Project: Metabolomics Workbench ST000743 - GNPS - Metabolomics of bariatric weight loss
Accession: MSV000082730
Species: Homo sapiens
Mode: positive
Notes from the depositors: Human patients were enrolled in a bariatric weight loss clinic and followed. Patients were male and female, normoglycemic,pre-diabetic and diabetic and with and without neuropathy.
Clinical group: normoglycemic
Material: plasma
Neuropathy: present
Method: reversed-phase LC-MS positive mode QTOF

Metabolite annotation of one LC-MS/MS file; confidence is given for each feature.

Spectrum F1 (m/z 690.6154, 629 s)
369.3503, 100 C27H45+
370.9001, 18
690.6149, 15 precursor
243.2105, 12 C18H27+
161.1319, 11 C12H17+
673.5901, 10 C47H77O2+ (NH3 lost)
147.1165, 9 C11H15+
287.2731, 8 C21H35+
259.2418, 8 C19H31+
233.2259, 8 C17H29+
175.1477, 7 C13H19+
257.2261, 7 C19H29+
135.1166, 7 C10H15+
203.1793, 6 C15H23+
-> [M+NH4]+ of CE 20:4, C47H76O2 (rule-based lipid annotation). Double-bond position and branching are not determined.

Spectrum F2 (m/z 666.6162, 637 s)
369.3509, 100 C27H45+
666.6161, 15 precursor
243.2106, 10 C18H27+
161.1319, 10 C12H17+
147.1162, 8 C11H15+
287.2733, 7 C21H35+
259.2422, 7 C19H31+
135.1163, 7 C10H15+
233.2262, 7 C17H29+
175.1474, 6 C13H19+
257.2263, 6 C19H29+
215.1790, 5 C16H23+
203.1791, 5 C15H23+
189.1634, 5 C14H21+
-> cholesteryl ester; CE 18:2; C45H76O2; [M+NH4]+.

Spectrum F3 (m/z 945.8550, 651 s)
945.8582, 100 precursor
646.5804, 11 C41H76NO4+
604.5342, 6
603.5294, 3 C34H71N2O6+
645.5767, 3 C37H77N2O6+
647.5969, 3
602.5206, 2
648.5963, 2 C41H78NO4+
672.6036, 2
645.6016, 2 C39H81O6+
927.9382, 1
601.5163, 1
928.8305, 1 C59H110NO6+ (NH3 lost)
648.5740, 1
-> Composition C59H113N2O6+; not identified further. This ion alone may not settle the call.
